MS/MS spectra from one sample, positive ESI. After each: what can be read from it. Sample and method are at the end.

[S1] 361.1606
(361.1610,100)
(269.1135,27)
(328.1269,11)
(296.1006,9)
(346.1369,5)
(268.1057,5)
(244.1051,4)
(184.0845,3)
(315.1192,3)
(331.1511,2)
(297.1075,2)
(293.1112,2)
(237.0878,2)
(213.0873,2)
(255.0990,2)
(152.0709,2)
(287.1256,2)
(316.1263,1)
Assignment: C15H25N2O8+; most likely C15H24N2O8 as [M+H]+. No structure assigned. Likely class: Carboxylic acids and derivatives. Retention time: 1.0 min.
Annotated peaks: 152.0709: C8H10NO2+ | 184.0845: C8H12N2O3+• | 213.0873: C9H13N2O4+ | 244.1051: C10H16N2O5+• | 255.0990: C11H15N2O5+ | 268.1057: C12H16N2O5+• | 269.1135: C12H17N2O5+ | 287.1256: C12H19N2O6+ | 296.1006: C13H16N2O6+• | 315.1192: C13H19N2O7+ | 328.1269: C14H20N2O7+• | 331.1511: C14H23N2O7+ | 346.1369: C14H22N2O8+• | 361.1610: C15H25N2O8+ (precursor)

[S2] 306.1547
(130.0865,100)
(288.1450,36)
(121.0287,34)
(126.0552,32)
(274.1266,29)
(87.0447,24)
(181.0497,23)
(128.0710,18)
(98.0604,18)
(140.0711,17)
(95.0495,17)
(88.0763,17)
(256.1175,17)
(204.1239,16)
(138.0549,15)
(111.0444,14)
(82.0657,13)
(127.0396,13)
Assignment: The ion is C13H24NO7+. Retention time: 1.1 min.
Annotated peaks: 82.0657: C5H8N+ | 87.0447: C4H7O2+ | 88.0763: C4H10NO+ | 95.0495: C6H7O+ | 98.0604: C5H8NO+ | 111.0444: C6H7O2+ | 121.0287: C7H5O2+ | 126.0552: C6H8NO2+ | 127.0396: C6H7O3+ | 128.0710: C6H10NO2+ | 130.0865: C6H12NO2+ | 138.0549: C7H8NO2+ | 140.0711: C7H10NO2+ | 204.1239: C9H18NO4+ | 288.1450: C13H22NO6+

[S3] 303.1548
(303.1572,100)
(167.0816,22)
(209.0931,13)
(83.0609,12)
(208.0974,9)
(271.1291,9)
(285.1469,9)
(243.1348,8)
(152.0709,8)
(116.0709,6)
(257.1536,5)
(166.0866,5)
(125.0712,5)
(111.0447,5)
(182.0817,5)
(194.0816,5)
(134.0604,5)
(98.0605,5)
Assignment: Ion formula probably C13H23N2O6+. Retention time: 1.4 min.
Annotated peaks: 83.0609: C4H7N2+ | 98.0605: C5H8NO+ | 111.0447: C6H7O2+ | 116.0709: C5H10NO2+ | 125.0712: C6H9N2O+ | 134.0604: C8H8NO+ | 152.0709: C8H10NO2+ | 166.0866: C9H12NO2+ | 167.0816: C8H11N2O2+ | 182.0817: C9H12NO3+ | 194.0816: C10H12NO3+ | 208.0974: C11H14NO3+ | 209.0931: C10H13N2O3+ | 243.1348: C11H19N2O4+ | 271.1291: C12H19N2O5+ | 303.1572: C13H23N2O6+ (precursor)

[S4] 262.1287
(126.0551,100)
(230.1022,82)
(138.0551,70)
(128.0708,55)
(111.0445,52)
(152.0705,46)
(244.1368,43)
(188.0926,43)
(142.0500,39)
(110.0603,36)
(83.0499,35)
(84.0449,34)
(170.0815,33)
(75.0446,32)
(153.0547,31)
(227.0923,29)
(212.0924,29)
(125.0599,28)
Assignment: The ion is C11H20NO6+. Retention time: 2.0 min.
Annotated peaks: 75.0446: C3H7O2+ | 83.0499: C5H7O+ | 84.0449: C4H6NO+ | 110.0603: C6H8NO+ | 111.0445: C6H7O2+ | 125.0599: C7H9O2+ | 126.0551: C6H8NO2+ | 128.0708: C6H10NO2+ | 138.0551: C7H8NO2+ | 142.0500: C6H8NO3+ | 152.0705: C8H10NO2+ | 153.0547: C8H9O3+ | 170.0815: C8H12NO3+ | 188.0926: C8H14NO4+ | 212.0924: C10H14NO4+ | 227.0923: C11H15O5+ | 230.1022: C10H16NO5+

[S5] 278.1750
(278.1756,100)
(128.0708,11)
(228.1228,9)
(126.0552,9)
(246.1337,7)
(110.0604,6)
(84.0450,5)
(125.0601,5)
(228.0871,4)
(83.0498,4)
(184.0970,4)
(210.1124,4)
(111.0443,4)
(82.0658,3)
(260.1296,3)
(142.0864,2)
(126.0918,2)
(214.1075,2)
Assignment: The ion is C16H24NO3+. Retention time: 2.3 min.
Annotated peaks: 82.0658: C5H8N+ | 83.0498: C5H7O+ | 84.0450: C4H6NO+ | 110.0604: C6H8NO+ | 111.0443: C6H7O2+ | 125.0601: C7H9O2+ | 126.0552: C6H8NO2+ | 126.0918: C7H12NO+ | 128.0708: C6H10NO2+ | 142.0864: C7H12NO2+ | 184.0970: C9H14NO3+ | 210.1124: C11H16NO3+ | 278.1756: C16H24NO3+ (precursor)

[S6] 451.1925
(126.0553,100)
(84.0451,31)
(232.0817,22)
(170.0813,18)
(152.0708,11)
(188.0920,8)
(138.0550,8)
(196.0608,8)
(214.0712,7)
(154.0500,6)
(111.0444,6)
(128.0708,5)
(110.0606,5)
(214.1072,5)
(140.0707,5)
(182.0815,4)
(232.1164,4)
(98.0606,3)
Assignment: The ion is C18H31N2O11+. Retention time: 2.5 min.
Annotated peaks: 84.0451: C4H6NO+ | 110.0606: C6H8NO+ | 111.0444: C6H7O2+ | 126.0553: C6H8NO2+ | 128.0708: C6H10NO2+ | 138.0550: C7H8NO2+ | 140.0707: C7H10NO2+ | 152.0708: C8H10NO2+ | 154.0500: C7H8NO3+ | 170.0813: C8H12NO3+ | 182.0815: C9H12NO3+ | 188.0920: C8H14NO4+ | 196.0608: C9H10NO4+ | 214.0712: C9H12NO5+ | 214.1072: C10H16NO4+ | 232.0817: C9H14NO6+

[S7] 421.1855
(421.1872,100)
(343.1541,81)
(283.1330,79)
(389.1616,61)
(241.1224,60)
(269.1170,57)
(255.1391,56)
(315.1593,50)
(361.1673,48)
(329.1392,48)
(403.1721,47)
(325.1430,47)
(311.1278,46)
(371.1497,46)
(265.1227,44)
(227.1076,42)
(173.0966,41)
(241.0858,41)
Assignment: The ion is C22H29O8+. Retention time: 7.4 min.
Annotated peaks: 173.0966: C12H13O+ | 227.1076: C15H15O2+ | 241.0858: C15H13O3+ | 241.1224: C16H17O2+ | 255.1391: C17H19O2+ | 269.1170: C17H17O3+ | 283.1330: C18H19O3+ | 311.1278: C19H19O4+ | 315.1593: C19H23O4+ | 325.1430: C20H21O4+ | 329.1392: C19H21O5+ | 343.1541: C20H23O5+ | 371.1497: C21H23O6+ | 389.1616: C21H25O7+ | 421.1872: C22H29O8+ (precursor)

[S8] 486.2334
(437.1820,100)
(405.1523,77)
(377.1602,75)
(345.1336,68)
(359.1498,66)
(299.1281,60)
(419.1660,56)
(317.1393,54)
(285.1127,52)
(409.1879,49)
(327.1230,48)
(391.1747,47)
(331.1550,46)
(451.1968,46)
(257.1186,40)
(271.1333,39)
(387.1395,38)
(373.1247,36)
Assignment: The ion is C23H36NO10+. Retention time: 8.9 min.
Annotated peaks: 257.1186: C16H17O3+ | 359.1498: C20H23O6+ | 377.1602: C20H25O7+ | 391.1747: C21H27O7+ | 409.1879: C21H29O8+ | 437.1820: C22H29O9+ | 451.1968: C23H31O9+

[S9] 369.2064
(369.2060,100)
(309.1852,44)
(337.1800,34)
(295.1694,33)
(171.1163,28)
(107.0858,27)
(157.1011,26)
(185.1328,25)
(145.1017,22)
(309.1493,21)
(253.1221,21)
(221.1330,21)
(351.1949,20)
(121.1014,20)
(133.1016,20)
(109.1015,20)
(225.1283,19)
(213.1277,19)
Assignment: The ion is C23H29O4+. Retention time: 10.3 min.
Annotated peaks: 107.0858: C8H11+ | 109.1015: C8H13+ | 121.1014: C9H13+ | 133.1016: C10H13+ | 145.1017: C11H13+ | 157.1011: C12H13+ | 185.1328: C14H17+ | 213.1277: C15H17O+ | 221.1330: C17H17+ | 225.1283: C16H17O+ | 253.1221: C17H17O2+ | 295.1694: C20H23O2+ | 309.1493: C20H21O3+ | 309.1852: C21H25O2+ | 337.1800: C22H25O3+ | 369.2060: C23H29O4+ (precursor)

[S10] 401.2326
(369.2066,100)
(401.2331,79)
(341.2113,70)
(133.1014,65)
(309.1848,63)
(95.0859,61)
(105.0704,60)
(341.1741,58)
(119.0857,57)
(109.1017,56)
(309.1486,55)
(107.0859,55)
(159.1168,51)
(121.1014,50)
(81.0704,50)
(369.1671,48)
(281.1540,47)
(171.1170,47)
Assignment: The ion is C24H33O5+. Retention time: 10.4 min.
Annotated peaks: 81.0704: C6H9+ | 95.0859: C7H11+ | 105.0704: C8H9+ | 107.0859: C8H11+ | 109.1017: C8H13+ | 119.0857: C9H11+ | 121.1014: C9H13+ | 133.1014: C10H13+ | 159.1168: C12H15+ | 171.1170: C13H15+ | 281.1540: C19H21O2+ | 309.1848: C21H25O2+ | 341.2113: C22H29O3+ | 369.2066: C23H29O4+ | 401.2331: C24H33O5+ (precursor)

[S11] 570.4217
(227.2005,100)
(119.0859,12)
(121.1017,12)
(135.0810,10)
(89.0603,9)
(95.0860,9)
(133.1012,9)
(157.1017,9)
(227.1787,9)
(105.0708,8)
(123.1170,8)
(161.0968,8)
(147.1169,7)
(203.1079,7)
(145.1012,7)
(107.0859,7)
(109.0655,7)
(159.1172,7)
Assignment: C28H60NO10+; most likely C28H56O10 as [M+NH4]+. No structure assigned. Retention time: 10.6 min.
Annotated peaks: 89.0603: C4H9O2+ | 95.0860: C7H11+ | 105.0708: C8H9+ | 107.0859: C8H11+ | 109.0655: C7H9O+ | 119.0859: C9H11+ | 121.1017: C9H13+ | 123.1170: C9H15+ | 133.1012: C10H13+ | 135.0810: C9H11O+ | 145.1012: C11H13+ | 147.1169: C11H15+ | 157.1017: C12H13+ | 159.1172: C12H15+ | 161.0968: C11H13O+ | 203.1079: C13H15O2+ | 227.2005: C14H27O2+
Possible structures for C28H56O10 [M+NH4]+ (probability): CCCCCCCCCCCC(=O)OCCOCCOCCOCCOCCOCCOCCOCCO 49% | not listed 51%

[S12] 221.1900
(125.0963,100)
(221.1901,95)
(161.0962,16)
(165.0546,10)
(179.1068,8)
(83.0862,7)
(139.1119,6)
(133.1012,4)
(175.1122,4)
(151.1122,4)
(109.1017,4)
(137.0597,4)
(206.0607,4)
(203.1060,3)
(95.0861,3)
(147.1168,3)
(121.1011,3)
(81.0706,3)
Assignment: The ion is C15H25O+. Retention time: 10.6 min.
Annotated peaks: 83.0862: C6H11+ | 125.0963: C8H13O+ | 133.1012: C10H13+ | 139.1119: C9H15O+ | 151.1122: C10H15O+ | 221.1901: C15H25O+ (precursor)

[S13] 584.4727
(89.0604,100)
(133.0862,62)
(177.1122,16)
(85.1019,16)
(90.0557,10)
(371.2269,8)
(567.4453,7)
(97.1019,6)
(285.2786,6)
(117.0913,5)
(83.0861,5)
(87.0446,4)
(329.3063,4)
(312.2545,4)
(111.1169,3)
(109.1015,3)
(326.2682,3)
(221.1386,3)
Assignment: The ion is C30H66NO9+. Likely class: Organooxygen compounds. Retention time: 11.3 min.
Annotated peaks: 83.0861: C6H11+ | 85.1019: C6H13+ | 87.0446: C4H7O2+ | 89.0604: C4H9O2+ | 97.1019: C7H13+ | 117.0913: C6H13O2+ | 133.0862: C6H13O3+ | 177.1122: C8H17O4+ | 285.2786: C18H37O2+

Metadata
Source given for the study: environmental samples
Acquired on: Q Exactive
Preparation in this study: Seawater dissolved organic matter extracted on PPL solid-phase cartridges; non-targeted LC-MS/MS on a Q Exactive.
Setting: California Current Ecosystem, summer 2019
Extract: PPL solid-phase extraction
Material: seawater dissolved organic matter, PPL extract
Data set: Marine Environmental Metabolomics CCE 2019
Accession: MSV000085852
